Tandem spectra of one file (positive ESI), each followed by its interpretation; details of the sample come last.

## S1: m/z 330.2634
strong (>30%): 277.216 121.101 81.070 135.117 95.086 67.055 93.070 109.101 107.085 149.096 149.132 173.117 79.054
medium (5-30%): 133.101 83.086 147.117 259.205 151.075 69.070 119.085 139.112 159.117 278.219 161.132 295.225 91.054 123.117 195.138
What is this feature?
C18H36NO4+; most likely C18H32O4 as [M+NH4]+. No structure assigned. RT 4.9 min.
Peak formulas, by exact mass: 295.225 = C18H31O3+ loss of H2O + NH3 | 277.216 = C18H29O2+ loss of 2 H2O + NH3 | 259.205 = C18H27O+ loss of H9NO3 | 173.117 = C9H17O3+ | 161.132 = C12H17+ | 159.117 = C12H15+ | 151.075 = C9H11O2+ | 149.132 = C11H17+ | 149.096 = C10H13O+ | 147.117 = C11H15+ | 139.112 = C9H15O+ | 135.117 = C10H15+ | 133.101 = C10H13+ | 123.117 = C9H15+ | 121.101 = C9H13+ | 119.085 = C9H11+ | 109.101 = C8H13+ | 107.085 = C8H11+ | 95.086 = C7H11+ | 93.070 = C7H9+ | 91.054 = C7H7+ | 83.086 = C6H11+ | 81.070 = C6H9+ | 79.054 = C6H7+ | 69.070 = C5H9+ | 67.055 = C5H7+

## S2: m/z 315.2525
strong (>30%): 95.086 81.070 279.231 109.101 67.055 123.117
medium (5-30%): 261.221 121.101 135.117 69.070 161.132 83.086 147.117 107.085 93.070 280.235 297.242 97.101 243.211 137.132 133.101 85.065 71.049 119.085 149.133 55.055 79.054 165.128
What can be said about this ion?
C18H35O4+; most likely C18H34O4 as [M+H]+. No structure assigned. RT 4.6 min.
Ranked candidates for C18H34O4 [M+H]+: 18-hydroxy-(9,10)-epoxy-octadecanoate, O=C(O)CCCCCCCC1OC1CCCCCCCCO (0.10) | something else (0.90)
Peak formulas, by exact mass: 297.242 = C18H33O3+ loss of H2O | 279.231 = C18H31O2+ loss of 2 H2O | 261.221 = C18H29O+ loss of 3 H2O | 243.211 = C18H27+ loss of H8O4 | 165.128 = C11H17O+ | 161.132 = C12H17+ | 149.133 = C11H17+ | 147.117 = C11H15+ | 137.132 = C10H17+ | 135.117 = C10H15+ | 133.101 = C10H13+ | 123.117 = C9H15+ | 121.101 = C9H13+ | 119.085 = C9H11+ | 109.101 = C8H13+ | 107.085 = C8H11+ | 97.101 = C7H13+ | 95.086 = C7H11+ | 93.070 = C7H9+ | 85.065 = C5H9O+ | 83.086 = C6H11+ | 81.070 = C6H9+ | 79.054 = C6H7+ | 71.049 = C4H7O+ | 69.070 = C5H9+ | 67.055 = C5H7+ | 55.055 = C4H7+

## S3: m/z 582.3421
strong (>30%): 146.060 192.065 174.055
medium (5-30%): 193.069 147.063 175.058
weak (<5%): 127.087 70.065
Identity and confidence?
Ion formula C34H48NO7+; adduct and structure open. Class: Steroids and steroid derivatives. RT 4.7 min.
Peak formulas, by exact mass: 192.065 = C10H10NO3+ | 174.055 = C10H8NO2+ | 146.060 = C9H8NO+

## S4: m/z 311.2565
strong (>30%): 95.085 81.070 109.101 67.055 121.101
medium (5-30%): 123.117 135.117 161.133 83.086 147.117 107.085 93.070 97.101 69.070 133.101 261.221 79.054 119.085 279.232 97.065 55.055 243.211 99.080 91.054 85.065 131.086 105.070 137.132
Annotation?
Ion formula C19H35O3+; adduct and structure open. Class: Fatty Acyls. RT 4.9 min.
Peak formulas, by exact mass: 279.232 = C18H31O2+ loss of CH4O | 261.221 = C18H29O+ loss of CH6O2 | 243.211 = C18H27+ loss of CH8O3 | 161.133 = C12H17+ | 147.117 = C11H15+ | 137.132 = C10H17+ | 135.117 = C10H15+ | 133.101 = C10H13+ | 131.086 = C10H11+ | 123.117 = C9H15+ | 121.101 = C9H13+ | 119.085 = C9H11+ | 109.101 = C8H13+ | 107.085 = C8H11+ | 105.070 = C8H9+ | 99.080 = C6H11O+ | 97.101 = C7H13+ | 97.065 = C6H9O+ | 95.085 = C7H11+ | 93.070 = C7H9+ | 91.054 = C7H7+ | 85.065 = C5H9O+ | 83.086 = C6H11+ | 81.070 = C6H9+ | 79.054 = C6H7+ | 69.070 = C5H9+ | 67.055 = C5H7+ | 55.055 = C4H7+

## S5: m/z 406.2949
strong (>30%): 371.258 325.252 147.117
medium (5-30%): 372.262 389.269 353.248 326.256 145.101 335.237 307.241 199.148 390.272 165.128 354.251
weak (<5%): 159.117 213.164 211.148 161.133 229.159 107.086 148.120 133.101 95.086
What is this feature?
C24H40NO4+; most likely C24H36O4 as [M+NH4]+. No structure assigned. Class: Steroids and steroid derivatives. RT 4.8 min.
Ranked candidates for C24H36O4 [M+NH4]+: 3,12-Diketocholanic acid, CC(CCC(=O)O)C1CCC2C3CCC4CC(=O)CCC4(C)C3CC(=O)C12C (0.45) | 3,7-Diketocholanic acid, CC(CCC(=O)O)C1CCC2C3C(=O)CC4CC(=O)CCC4(C)C3CCC12C (0.07) | something else (0.48)
Peak formulas, by exact mass: 389.269 = C24H37O4+ loss of NH3 | 371.258 = C24H35O3+ loss of H2O + NH3 | 353.248 = C24H33O2+ loss of 2 H2O + NH3 | 335.237 = C24H31O+ loss of H9NO3 | 325.252 = C23H33O+ loss of CH7NO3 | 307.241 = C23H31+ loss of CH9NO4 | 213.164 = C16H21+ | 211.148 = C16H19+ | 199.148 = C15H19+ | 165.128 = C11H17O+ | 159.117 = C12H15+ | 147.117 = C11H15+ | 145.101 = C11H13+

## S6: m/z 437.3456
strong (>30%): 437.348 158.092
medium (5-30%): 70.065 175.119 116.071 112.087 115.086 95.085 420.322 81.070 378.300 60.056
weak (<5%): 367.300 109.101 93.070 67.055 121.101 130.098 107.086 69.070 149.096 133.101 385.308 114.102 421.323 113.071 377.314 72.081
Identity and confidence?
C24H45N4O3+; most likely C24H44N4O3 as [M+H]+. No structure assigned. Class: Carboxylic acids and derivatives. RT 5.0 min.
Peak formulas, by exact mass: 437.348 = C24H45N4O3+ precursor | 420.322 = C24H42N3O3+ loss of NH3 | 378.300 = C23H40NO3+ loss of CH5N3 | 377.314 = C23H41N2O2+ loss of CH4N2O | 367.300 = C24H37N3+• | 175.119 = C6H15N4O2+ | 158.092 = C6H12N3O2+ | 149.096 = C10H13O+ | 133.101 = C10H13+ | 130.098 = C5H12N3O+ | 121.101 = C9H13+ | 116.071 = C5H10NO2+ | 115.086 = C5H11N2O+ | 114.102 = C5H12N3+ | 113.071 = C5H9N2O+ | 112.087 = C5H10N3+ | 109.101 = C8H13+ | 107.086 = C8H11+ | 95.085 = C7H11+ | 93.070 = C7H9+ | 81.070 = C6H9+ | 72.081 = C4H10N+ | 70.065 = C4H8N+ | 69.070 = C5H9+ | 67.055 = C5H7+

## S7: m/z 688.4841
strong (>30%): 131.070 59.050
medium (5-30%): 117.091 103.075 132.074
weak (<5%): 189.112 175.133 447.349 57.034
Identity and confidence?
C33H70NO13+; most likely C33H66O13 as [M+NH4]+. No structure assigned. Class: Organooxygen compounds. RT 4.9 min.
Ranked candidates for C33H66O13 [M+NH4]+: CC(O)COC(C)COC(C)COC(C)COC(C)COC(C)COC(C)COC(C)COC(C)COC(C)COC(C)C(=O)O (in silico) (0.10) | CC(O)COC(C)COC(C)COC(C)COC(C)COC(C)COC(C)COC(C)COC(C)COC(C)COCCC(=O)O (0.08) | something else (0.82)
Peak formulas, by exact mass: 189.112 = C9H17O4+ | 175.133 = C9H19O3+ | 131.070 = C6H11O3+ | 117.091 = C6H13O2+ | 103.075 = C5H11O2+ | 59.050 = C3H7O+

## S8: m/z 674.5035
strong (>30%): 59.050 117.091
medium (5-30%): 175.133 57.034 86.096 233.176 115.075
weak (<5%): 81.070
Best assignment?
[M+NH4]+ of C33H68O12: PPG (11), CC(O)COC(C)COC(C)COC(C)COC(C)COC(C)COC(C)COC(C)COC(C)COC(C)COC(C)CO. Class: Organooxygen compounds. RT 4.9 min.
Ranked candidates for C33H68O12 [M+NH4]+: PPG (11), CC(O)COC(C)COC(C)COC(C)COC(C)COC(C)COC(C)COC(C)COC(C)COC(C)COC(C)CO (0.93) | something else (0.07)
Peak formulas, by exact mass: 233.176 = C12H25O4+ | 175.133 = C9H19O3+ | 117.091 = C6H13O2+ | 115.075 = C6H11O2+ | 59.050 = C3H7O+ | 57.034 = C3H5O+

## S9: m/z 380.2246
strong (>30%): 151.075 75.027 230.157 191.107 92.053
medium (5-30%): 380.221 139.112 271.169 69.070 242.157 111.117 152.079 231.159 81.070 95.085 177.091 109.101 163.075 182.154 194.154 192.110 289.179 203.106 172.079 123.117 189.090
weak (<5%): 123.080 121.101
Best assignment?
C21H34NO3S+; most likely C21H33NO3S as [M+H]+. No structure assigned. Class: Benzopyrans. RT 4.7 min.
Ranked candidates for C21H33NO3S [M+H]+: CSCCNC(=O)C(C)CCCC1(C)CCc2cc(O)c(C)c(C)c2O1 (in silico) (0.21) | something else (0.79)
Peak formulas, by exact mass: 380.221 = C21H34NO3S+ precursor | 289.179 = C18H25O3+ loss of C3H9NS | 271.169 = C18H23O2+ | 242.157 = C13H24NOS+ | 230.157 = C12H24NOS+ | 203.106 = C13H15O2+ | 194.154 = C12H20NO+ | 191.107 = C12H15O2+ | 189.090 = C12H13O2+ | 182.154 = C11H20NO+ | 177.091 = C11H13O2+ | 172.079 = C8H14NOS+ | 163.075 = C10H11O2+ | 151.075 = C9H11O2+ | 139.112 = C9H15O+ | 123.117 = C9H15+ | 123.080 = C8H11O+ | 121.101 = C9H13+ | 111.117 = C8H15+ | 109.101 = C8H13+ | 95.085 = C7H11+ | 92.053 = C3H10NS+ | 81.070 = C6H9+ | 75.027 = C3H7S+ | 69.070 = C5H9+

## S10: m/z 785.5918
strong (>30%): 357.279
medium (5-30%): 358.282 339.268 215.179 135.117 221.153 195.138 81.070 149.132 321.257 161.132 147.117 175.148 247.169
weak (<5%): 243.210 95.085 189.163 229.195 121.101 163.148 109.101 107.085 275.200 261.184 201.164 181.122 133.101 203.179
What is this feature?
Ion formula C48H81O8+; adduct and structure open. Class: Steroids and steroid derivatives. RT 4.9 min.
Ranked candidates for C24H40O4 [2M+H]+: Deoxycholic acid, CC(CCC(=O)O)C1CCC2C3CCC4CC(O)CCC4(C)C3CC(O)C12C (0.30) | ChenoDeoxyCholic acid, CC(CCC(=O)O)C1CCC2C3C(O)CC4CC(O)CCC4(C)C3CCC12C (0.13) | Hyodeoxycholic acid, CC(CCC(=O)O)C1CCC2C3CC(O)C4CC(O)CCC4(C)C3CCC12C (0.05) | CC(CCC(=O)O)C1CCC2C3CCC4CC(O)CCC4(C)C3C(O)CC12C (0.04) | 1beta,3alpha-Dihydroxy-5beta-cholan-24-oic Acid, CC(CCC(=O)O)C1CCC2C3CCC4CC(O)CC(O)C4(C)C3CCC12C (0.03) | something else (0.45)
Peak formulas, by exact mass: 357.279 = C24H37O2+ | 339.268 = C24H35O+ | 321.257 = C24H33+ | 247.169 = C16H23O2+ | 243.210 = C18H27+ | 229.195 = C17H25+ | 221.153 = C14H21O2+ | 215.179 = C16H23+ | 195.138 = C12H19O2+ | 189.163 = C14H21+ | 175.148 = C13H19+ | 161.132 = C12H17+ | 149.132 = C11H17+ | 147.117 = C11H15+ | 135.117 = C10H15+ | 121.101 = C9H13+ | 95.085 = C7H11+ | 81.070 = C6H9+

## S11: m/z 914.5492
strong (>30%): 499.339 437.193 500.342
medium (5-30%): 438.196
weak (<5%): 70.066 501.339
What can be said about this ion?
No annotation. RT 4.8 min.

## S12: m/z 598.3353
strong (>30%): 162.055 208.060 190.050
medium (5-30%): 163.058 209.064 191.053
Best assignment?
No annotation. RT 4.7 min.

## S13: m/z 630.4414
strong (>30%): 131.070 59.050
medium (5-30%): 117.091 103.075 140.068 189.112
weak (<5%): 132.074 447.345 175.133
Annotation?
C30H64NO12+; most likely C30H60O12 as [M+NH4]+. No structure assigned. RT 4.6 min.
Ranked candidates for C30H60O12 [M+NH4]+: CC(O)COC(C)COC(C)COC(C)COC(C)COC(C)COC(C)COC(C)COC(C)COC(C)C(=O)O (in silico) (0.11) | CC(O)COC(C)COC(C)COC(C)COC(C)COC(C)COC(C)COC(C)COC(C)COCCC(=O)O (0.04) | something else (0.85)
Peak formulas, by exact mass: 189.112 = C9H17O4+ | 131.070 = C6H11O3+ | 117.091 = C6H13O2+ | 103.075 = C5H11O2+ | 59.050 = C3H7O+

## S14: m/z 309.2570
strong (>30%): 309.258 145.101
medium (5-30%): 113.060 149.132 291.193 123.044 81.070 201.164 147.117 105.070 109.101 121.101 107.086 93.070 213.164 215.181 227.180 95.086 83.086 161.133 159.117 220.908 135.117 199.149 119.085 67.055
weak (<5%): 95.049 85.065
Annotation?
Ion formula C23H33+; adduct and structure open. Possibly formed in the source. RT 4.7 min.
Peak formulas, by exact mass: 309.258 = C23H33+ precursor | 227.180 = C17H23+ loss of C6H10 | 215.181 = C16H23+ loss of C7H10 | 213.164 = C16H21+ loss of C7H12 | 201.164 = C15H21+ | 199.149 = C15H19+ | 161.133 = C12H17+ | 159.117 = C12H15+ | 149.132 = C11H17+ | 147.117 = C11H15+ | 145.101 = C11H13+ | 135.117 = C10H15+ | 121.101 = C9H13+ | 119.085 = C9H11+ | 109.101 = C8H13+ | 107.086 = C8H11+ | 105.070 = C8H9+ | 95.086 = C7H11+ | 93.070 = C7H9+ | 83.086 = C6H11+ | 81.070 = C6H9+ | 67.055 = C5H7+

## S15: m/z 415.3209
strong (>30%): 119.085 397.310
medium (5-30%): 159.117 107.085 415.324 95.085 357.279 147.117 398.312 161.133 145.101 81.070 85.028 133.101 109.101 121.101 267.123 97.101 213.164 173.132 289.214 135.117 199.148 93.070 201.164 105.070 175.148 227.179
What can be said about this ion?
Ion formula C27H43O3+; adduct and structure open. Class: Steroids and steroid derivatives. RT 4.6 min.
Peak formulas, by exact mass: 415.324 = C27H43O3+ precursor | 397.310 = C27H41O2+ loss of H2O | 357.279 = C24H37O2+ loss of C3H6O | 289.214 = C19H29O2+ | 227.179 = C17H23+ | 213.164 = C16H21+ | 201.164 = C15H21+ | 199.148 = C15H19+ | 175.148 = C13H19+ | 173.132 = C13H17+ | 161.133 = C12H17+ | 159.117 = C12H15+ | 147.117 = C11H15+ | 145.101 = C11H13+ | 135.117 = C10H15+ | 133.101 = C10H13+ | 121.101 = C9H13+ | 119.085 = C9H11+ | 109.101 = C8H13+ | 107.085 = C8H11+ | 105.070 = C8H9+ | 97.101 = C7H13+ | 95.085 = C7H11+ | 93.070 = C7H9+ | 85.028 = C4H5O2+ | 81.070 = C6H9+

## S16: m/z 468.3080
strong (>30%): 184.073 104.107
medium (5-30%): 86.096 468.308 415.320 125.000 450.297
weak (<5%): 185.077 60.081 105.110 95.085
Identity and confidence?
lysophosphatidylcholine; LPC 14:0; C22H46NO7P; [M+H]+. The spectrum gives chain length, not branching or attachment site. RT 4.9 min.
Peak formulas, by exact mass: 468.308 = C22H47NO7P+ precursor | 450.297 = C22H45NO6P+ loss of H2O | 184.073 = C5H15NO4P+ | 125.000 = C2H6O4P+ | 104.107 = C5H14NO+ | 86.096 = C5H12N+ | 60.081 = C3H10N+

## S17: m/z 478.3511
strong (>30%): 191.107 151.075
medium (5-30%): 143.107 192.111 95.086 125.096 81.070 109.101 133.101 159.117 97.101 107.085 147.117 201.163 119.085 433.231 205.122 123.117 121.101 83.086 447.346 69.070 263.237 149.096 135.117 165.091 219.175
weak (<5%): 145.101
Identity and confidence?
C28H48NO5+; most likely C28H44O5 as [M+NH4]+. No structure assigned. Class: Prenol lipids. RT 4.8 min.
Peak formulas, by exact mass: 263.237 = C18H31O+ | 219.175 = C15H23O+ | 205.122 = C13H17O2+ | 201.163 = C15H21+ | 191.107 = C12H15O2+ | 165.091 = C10H13O2+ | 159.117 = C12H15+ | 151.075 = C9H11O2+ | 149.096 = C10H13O+ | 147.117 = C11H15+ | 145.101 = C11H13+ | 143.107 = C8H15O2+ | 135.117 = C10H15+ | 133.101 = C10H13+ | 125.096 = C8H13O+ | 123.117 = C9H15+ | 121.101 = C9H13+ | 119.085 = C9H11+ | 109.101 = C8H13+ | 107.085 = C8H11+ | 97.101 = C7H13+ | 95.086 = C7H11+ | 83.086 = C6H11+ | 81.070 = C6H9+ | 69.070 = C5H9+

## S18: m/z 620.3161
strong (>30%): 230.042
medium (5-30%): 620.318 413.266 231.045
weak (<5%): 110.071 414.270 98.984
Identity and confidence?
No annotation. RT 4.9 min.

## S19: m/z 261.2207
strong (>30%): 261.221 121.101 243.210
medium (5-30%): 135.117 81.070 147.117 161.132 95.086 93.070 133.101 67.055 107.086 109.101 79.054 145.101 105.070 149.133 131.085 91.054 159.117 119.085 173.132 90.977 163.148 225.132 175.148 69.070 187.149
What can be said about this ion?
Ion formula C18H29O+; adduct and structure open. RT 4.7 min.
Peak formulas, by exact mass: 261.221 = C18H29O+ precursor | 243.210 = C18H27+ loss of H2O | 187.149 = C14H19+ loss of C4H10O | 175.148 = C13H19+ loss of C5H10O | 173.132 = C13H17+ loss of C5H12O | 163.148 = C12H19+ loss of C6H10O | 161.132 = C12H17+ | 159.117 = C12H15+ | 149.133 = C11H17+ | 147.117 = C11H15+ | 145.101 = C11H13+ | 135.117 = C10H15+ | 133.101 = C10H13+ | 131.085 = C10H11+ | 121.101 = C9H13+ | 119.085 = C9H11+ | 109.101 = C8H13+ | 107.086 = C8H11+ | 105.070 = C8H9+ | 95.086 = C7H11+ | 93.070 = C7H9+ | 91.054 = C7H7+ | 81.070 = C6H9+ | 79.054 = C6H7+ | 69.070 = C5H9+ | 67.055 = C5H7+

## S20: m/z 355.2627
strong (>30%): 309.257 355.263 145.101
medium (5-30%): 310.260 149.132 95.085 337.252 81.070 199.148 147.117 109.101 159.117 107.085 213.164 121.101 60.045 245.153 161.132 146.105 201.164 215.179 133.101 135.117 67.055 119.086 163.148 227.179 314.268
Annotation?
Ion formula C24H35O2+; adduct and structure open. Class: Steroids and steroid derivatives. Possibly formed in the source. RT 4.7 min.
Peak formulas, by exact mass: 355.263 = C24H35O2+ precursor | 337.252 = C24H33O+ loss of H2O | 309.257 = C23H33+ loss of CH2O2 | 245.153 = C16H21O2+ | 227.179 = C17H23+ | 215.179 = C16H23+ | 213.164 = C16H21+ | 201.164 = C15H21+ | 199.148 = C15H19+ | 163.148 = C12H19+ | 161.132 = C12H17+ | 159.117 = C12H15+ | 149.132 = C11H17+ | 147.117 = C11H15+ | 145.101 = C11H13+ | 135.117 = C10H15+ | 133.101 = C10H13+ | 121.101 = C9H13+ | 119.086 = C9H11+ | 109.101 = C8H13+ | 107.085 = C8H11+ | 95.085 = C7H11+ | 81.070 = C6H9+ | 67.055 = C5H7+

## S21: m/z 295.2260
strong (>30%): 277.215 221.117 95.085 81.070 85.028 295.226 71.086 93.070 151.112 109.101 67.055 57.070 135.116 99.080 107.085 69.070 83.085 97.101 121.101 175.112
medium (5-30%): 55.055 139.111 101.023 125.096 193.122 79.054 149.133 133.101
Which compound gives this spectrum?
Ion formula C18H31O3+; adduct and structure open. Class: Fatty Acyls. RT 4.8 min.
Peak formulas, by exact mass: 295.226 = C18H31O3+ precursor | 277.215 = C18H29O2+ loss of H2O | 193.122 = C12H17O2+ | 151.112 = C10H15O+ | 149.133 = C11H17+ | 139.111 = C9H15O+ | 135.116 = C10H15+ | 133.101 = C10H13+ | 125.096 = C8H13O+ | 121.101 = C9H13+ | 109.101 = C8H13+ | 107.085 = C8H11+ | 101.023 = C4H5O3+ | 99.080 = C6H11O+ | 97.101 = C7H13+ | 95.085 = C7H11+ | 93.070 = C7H9+ | 85.028 = C4H5O2+ | 83.085 = C6H11+ | 81.070 = C6H9+ | 79.054 = C6H7+ | 71.086 = C5H11+ | 69.070 = C5H9+ | 67.055 = C5H7+ | 57.070 = C4H9+ | 55.055 = C4H7+

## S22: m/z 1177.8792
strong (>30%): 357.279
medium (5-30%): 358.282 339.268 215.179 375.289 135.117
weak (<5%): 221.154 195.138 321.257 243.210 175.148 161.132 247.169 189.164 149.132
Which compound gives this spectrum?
No annotation. RT 4.9 min.

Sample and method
Organism or sample type: Mus musculus
Instrument: Q Exactive
Sample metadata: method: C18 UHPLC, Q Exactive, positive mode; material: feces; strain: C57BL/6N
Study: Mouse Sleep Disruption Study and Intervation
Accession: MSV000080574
